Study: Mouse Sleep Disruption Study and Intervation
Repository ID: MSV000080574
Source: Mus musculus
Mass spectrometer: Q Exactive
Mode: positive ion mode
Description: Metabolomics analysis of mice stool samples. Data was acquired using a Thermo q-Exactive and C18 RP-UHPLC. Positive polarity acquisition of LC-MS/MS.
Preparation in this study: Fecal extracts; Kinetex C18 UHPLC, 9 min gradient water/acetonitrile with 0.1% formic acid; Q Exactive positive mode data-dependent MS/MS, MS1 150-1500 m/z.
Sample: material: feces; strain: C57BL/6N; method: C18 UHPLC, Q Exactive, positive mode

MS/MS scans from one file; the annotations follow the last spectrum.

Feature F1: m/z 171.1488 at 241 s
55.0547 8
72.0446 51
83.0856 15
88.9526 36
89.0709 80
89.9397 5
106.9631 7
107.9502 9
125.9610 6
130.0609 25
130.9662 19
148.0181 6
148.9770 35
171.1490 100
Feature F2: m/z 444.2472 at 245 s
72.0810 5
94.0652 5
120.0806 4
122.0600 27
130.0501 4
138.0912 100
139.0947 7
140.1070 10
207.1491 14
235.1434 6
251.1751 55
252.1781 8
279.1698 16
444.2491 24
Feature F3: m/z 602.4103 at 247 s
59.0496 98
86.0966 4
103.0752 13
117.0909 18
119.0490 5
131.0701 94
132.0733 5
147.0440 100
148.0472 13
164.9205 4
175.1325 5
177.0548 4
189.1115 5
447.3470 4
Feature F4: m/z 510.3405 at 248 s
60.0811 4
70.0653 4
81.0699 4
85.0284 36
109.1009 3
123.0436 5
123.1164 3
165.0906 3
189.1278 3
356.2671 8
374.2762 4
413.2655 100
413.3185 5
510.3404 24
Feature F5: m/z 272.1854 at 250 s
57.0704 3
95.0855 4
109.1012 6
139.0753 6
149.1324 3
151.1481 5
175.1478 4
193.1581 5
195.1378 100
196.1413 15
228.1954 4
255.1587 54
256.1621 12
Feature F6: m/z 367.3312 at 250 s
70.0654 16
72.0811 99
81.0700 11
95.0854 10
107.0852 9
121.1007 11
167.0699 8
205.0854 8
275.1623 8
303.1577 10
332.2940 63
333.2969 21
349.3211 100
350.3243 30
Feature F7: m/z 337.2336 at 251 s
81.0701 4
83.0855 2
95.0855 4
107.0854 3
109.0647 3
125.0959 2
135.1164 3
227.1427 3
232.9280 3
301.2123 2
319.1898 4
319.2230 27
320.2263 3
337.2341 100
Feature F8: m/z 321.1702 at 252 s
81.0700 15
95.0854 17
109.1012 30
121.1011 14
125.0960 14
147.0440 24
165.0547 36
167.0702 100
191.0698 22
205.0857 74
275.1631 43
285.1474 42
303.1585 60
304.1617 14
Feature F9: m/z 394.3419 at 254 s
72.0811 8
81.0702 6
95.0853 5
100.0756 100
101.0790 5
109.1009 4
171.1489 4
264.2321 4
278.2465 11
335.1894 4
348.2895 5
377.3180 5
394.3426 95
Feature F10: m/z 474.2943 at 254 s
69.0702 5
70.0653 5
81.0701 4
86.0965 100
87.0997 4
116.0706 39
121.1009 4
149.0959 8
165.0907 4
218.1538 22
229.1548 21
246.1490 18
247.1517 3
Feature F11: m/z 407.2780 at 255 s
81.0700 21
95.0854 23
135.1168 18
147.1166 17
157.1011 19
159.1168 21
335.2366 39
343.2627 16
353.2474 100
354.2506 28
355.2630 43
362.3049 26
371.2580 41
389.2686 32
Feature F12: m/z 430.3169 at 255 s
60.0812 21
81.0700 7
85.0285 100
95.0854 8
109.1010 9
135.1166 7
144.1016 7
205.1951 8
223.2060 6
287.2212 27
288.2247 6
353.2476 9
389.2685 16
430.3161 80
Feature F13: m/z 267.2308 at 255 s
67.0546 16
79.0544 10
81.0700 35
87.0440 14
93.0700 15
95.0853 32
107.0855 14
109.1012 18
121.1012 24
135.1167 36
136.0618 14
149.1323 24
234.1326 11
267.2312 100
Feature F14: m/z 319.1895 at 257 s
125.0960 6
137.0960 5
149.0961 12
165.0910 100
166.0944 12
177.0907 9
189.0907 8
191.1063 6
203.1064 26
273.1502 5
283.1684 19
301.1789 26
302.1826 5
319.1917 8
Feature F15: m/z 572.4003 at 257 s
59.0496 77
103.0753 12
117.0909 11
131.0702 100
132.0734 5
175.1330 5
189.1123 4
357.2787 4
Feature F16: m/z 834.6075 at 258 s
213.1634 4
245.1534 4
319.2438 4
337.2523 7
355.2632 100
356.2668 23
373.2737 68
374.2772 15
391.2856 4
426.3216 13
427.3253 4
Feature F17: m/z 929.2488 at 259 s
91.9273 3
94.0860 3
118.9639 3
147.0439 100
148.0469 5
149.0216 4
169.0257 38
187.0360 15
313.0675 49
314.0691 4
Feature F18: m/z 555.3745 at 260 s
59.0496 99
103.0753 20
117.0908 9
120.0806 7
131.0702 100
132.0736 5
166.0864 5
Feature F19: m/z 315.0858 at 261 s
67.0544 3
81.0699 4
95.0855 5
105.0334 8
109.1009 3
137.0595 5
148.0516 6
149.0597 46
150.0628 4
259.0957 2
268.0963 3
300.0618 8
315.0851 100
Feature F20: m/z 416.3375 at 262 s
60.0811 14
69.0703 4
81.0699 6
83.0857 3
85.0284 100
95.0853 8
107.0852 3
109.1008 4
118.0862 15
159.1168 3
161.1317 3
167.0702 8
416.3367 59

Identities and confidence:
F1 (171.1488): Composition C9H19N2O+; not identified further.
Structure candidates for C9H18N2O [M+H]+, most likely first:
3-Cyclohexyl-1,1-dimethylurea, CN(C)C(=O)NC1CCCCC1: 0.37
not listed: 0.63
Peak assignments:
171.1490 C9H19N2O+ precursor
89.0709 C3H9N2O+ (C6H10 lost)
83.0856 C6H11+ (C3H8N2O lost)
72.0446 C3H6NO+ (C6H13N lost)
55.0547 C4H7+ (C5H12N2O lost)
F2 (444.2472): Not annotated.
F3 (602.4103): No confident match or formula.
F4 (510.3405): Unknown.
F5 (272.1854): Composition C14H26NO4+; not identified further.
Peak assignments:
255.1587 C14H23O4+ (NH3 lost)
228.1954 C13H26NO2+ (CO2 lost)
195.1378 C12H19O2+ (C2H7NO2 lost)
193.1581 C13H21O+ (CH5NO3 lost)
175.1478 C13H19+ (CH7NO4 lost)
151.1481 C11H19+ (C3H7NO4 lost)
139.0753 C8H11O2+ (C6H15NO2 lost)
109.1012 C8H13+ (C6H13NO4 lost)
95.0855 C7H11+ (C7H15NO4 lost)
F6 (367.3312): Composition C22H43N2O2+; not identified further.
Peak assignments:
349.3211 C22H41N2O+ (H2O lost)
332.2940 C22H38NO+ (H2O + NH3 lost)
121.1007 C9H13+
107.0852 C8H11+
95.0854 C7H11+
81.0700 C6H9+
72.0811 C4H10N+
70.0654 C4H8N+
F7 (337.2336): C18H34NaO4+; most likely C18H34O4 as [M+Na]+. No structure assigned.
Peak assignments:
337.2341 C18H34NaO4+ precursor
319.2230 C18H32NaO3+ (H2O lost)
135.1164 C10H15+
125.0959 C8H13O+
109.0647 C7H9O+
107.0854 C8H11+
95.0855 C7H11+
83.0855 C6H11+
81.0701 C6H9+
F8 (321.1702): Composition C18H25O5+; not identified further.
Peak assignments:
303.1585 C18H23O4+ (H2O lost)
285.1474 C18H21O3+ (2 H2O lost)
275.1631 C17H23O3+ (CH2O2 lost)
205.0857 C12H13O3+ (C6H12O2 lost)
191.0698 C11H11O3+ (C7H14O2 lost)
167.0702 C9H11O3+ (C9H14O2 lost)
165.0547 C9H9O3+ (C9H16O2 lost)
147.0440 C9H7O2+ (C9H18O3 lost)
125.0960 C8H13O+ (C10H12O4 lost)
121.1011 C9H13+
109.1012 C8H13+
95.0854 C7H11+
81.0700 C6H9+
F9 (394.3419): C23H44N3O2+; most likely C23H43N3O2 as [M+H]+. No structure assigned.
Structure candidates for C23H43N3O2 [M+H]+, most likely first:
CCCCCC=CCC=CCCCC(=O)NCCCCNCCCNC(C)=O (in silico): 0.15
not listed: 0.85
Peak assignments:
394.3426 C23H44N3O2+ precursor
377.3180 C23H41N2O2+ (NH3 lost)
348.2895 C22H38NO2+ (CH6N2 lost)
278.2465 C18H32NO+ (C5H12N2O lost)
100.0756 C5H10NO+
95.0853 C7H11+
81.0702 C6H9+
72.0811 C4H10N+
F10 (474.2943): Composition C26H40N3O5+; not identified further. Likely class: Carboxylic acids and derivatives.
Peak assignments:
246.1490 C15H20NO2+
229.1548 C11H21N2O3+
218.1538 C14H20NO+
149.0959 C10H13O+
116.0706 C5H10NO2+
86.0965 C5H12N+
70.0653 C4H8N+
69.0702 C5H9+
F11 (407.2780): C24H38O5, [M+H]+: CC(CCC(=O)O)C1CCC2C3C(=O)C(O)C4CC(O)CCC4(C)C3CCC12C or an isomer (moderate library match).
Peak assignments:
389.2686 C24H37O4+ (H2O lost)
371.2580 C24H35O3+ (2 H2O lost)
353.2474 C24H33O2+ (3 H2O lost)
343.2627 C23H35O2+ (CH2O2 + H2O lost)
335.2366 C24H31O+ (H8O4 lost)
159.1168 C12H15+
157.1011 C12H13+
147.1166 C11H15+
135.1168 C10H15+
95.0854 C7H11+
81.0700 C6H9+
F12 (430.3169): Lipid: CAR 16:1;O2 (C23H43NO6, [M+H]+).
Peak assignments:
430.3161 C23H44NO6+ precursor
287.2212 C16H31O4+ (C7H13NO2 lost)
223.2060 C15H27O+
205.1951 C15H25+
144.1016 C7H14NO2+
135.1166 C10H15+
109.1010 C8H13+
95.0854 C7H11+
85.0285 C4H5O2+
81.0700 C6H9+
60.0812 C3H10N+
F13 (267.2308): Composition C17H31O2+; not identified further.
Peak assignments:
267.2312 C17H31O2+ precursor
149.1323 C11H17+ (C6H14O2 lost)
135.1167 C10H15+ (C7H16O2 lost)
121.1012 C9H13+ (C8H18O2 lost)
109.1012 C8H13+ (C9H18O2 lost)
107.0855 C8H11+ (C9H20O2 lost)
95.0853 C7H11+ (C10H20O2 lost)
93.0700 C7H9+ (C10H22O2 lost)
87.0440 C4H7O2+ (C13H24 lost)
81.0700 C6H9+ (C11H22O2 lost)
79.0544 C6H7+ (C11H24O2 lost)
67.0546 C5H7+
F14 (319.1895): Composition C19H27O4+; not identified further.
Peak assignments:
319.1917 C19H27O4+ precursor
301.1789 C19H25O3+ (H2O lost)
283.1684 C19H23O2+ (2 H2O lost)
203.1064 C13H15O2+ (C6H12O2 lost)
191.1063 C12H15O2+ (C7H12O2 lost)
189.0907 C12H13O2+ (C7H14O2 lost)
177.0907 C11H13O2+ (C8H14O2 lost)
165.0910 C10H13O2+ (C9H14O2 lost)
149.0961 C10H13O+ (C9H14O3 lost)
137.0960 C9H13O+ (C10H14O3 lost)
125.0960 C8H13O+ (C11H14O3 lost)
F15 (572.4003): C27H58NO11+; most likely C27H54O11 as [M+NH4]+. No structure assigned.
Structure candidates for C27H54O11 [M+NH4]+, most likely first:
CC(O)COC(C)COC(C)COC(C)COC(C)COC(C)COC(C)COC(C)COC(C)C(=O)O (in silico): 0.10
CC(O)COC(C)COC(C)COC(C)C(=O)OC(C)COC(C)COC(C)COC(C)COC(C)CO: 0.08
CC(O)COC(C)COC(C)COC(C)COC(C)COC(C)COC(C)COC(C)COCCC(=O)O: 0.07
not listed: 0.75
Peak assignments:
175.1330 C9H19O3+
131.0702 C6H11O3+
117.0909 C6H13O2+
103.0753 C5H11O2+
59.0496 C3H7O+
F16 (834.6075): Composition C48H84NO10+; not identified further.
Peak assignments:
426.3216 C24H44NO5+
391.2856 C24H39O4+
373.2737 C24H37O3+
355.2632 C24H35O2+
337.2523 C24H33O+
319.2438 C24H31+
F17 (929.2488): Not annotated.
F18 (555.3745): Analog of PPG (9) (CC(O)COC(C)COC(C)COC(C)COC(C)COC(C)COC(C)COC(C)COC(C)CO); mass difference +13.9793, +O -H2. Formula C27H54O11, [M+H]+. Suggests CH2 oxidized to a carbonyl. The scaffold is a hypothesis.
Peak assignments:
131.0702 C6H11O3+
117.0908 C6H13O2+
59.0496 C3H7O+
F19 (315.0858): C17H15O6+; most likely C17H14O6 as [M+H]+. No structure assigned.
Structure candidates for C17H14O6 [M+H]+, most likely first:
COc1ccc(C=C2Oc3c(ccc(O)c3O)C2=O)c(OC)c1: 0.06
COc1ccc(C=C2Oc3cc(O)cc(O)c3C2=O)c(OC)c1: 0.05
not listed: 0.89
Peak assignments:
315.0851 C17H15O6+ precursor
300.0618 C16H12O6+•
149.0597 C9H9O2+ (C8H6O4 lost)
148.0516 C9H8O2+•
137.0595 C8H9O2+ (C9H6O4 lost)
105.0334 C7H5O+
81.0699 C6H9+
67.0544 C5H7+
F20 (416.3375): CAR 16:0;O, C23H45NO5, [M+H]+; acylcarnitine by its class-specific fragments.
Peak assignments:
416.3367 C23H46NO5+ precursor
167.0702 C9H11O3+
118.0862 C5H12NO2+
95.0853 C7H11+
85.0284 C4H5O2+
81.0699 C6H9+
60.0811 C3H10N+
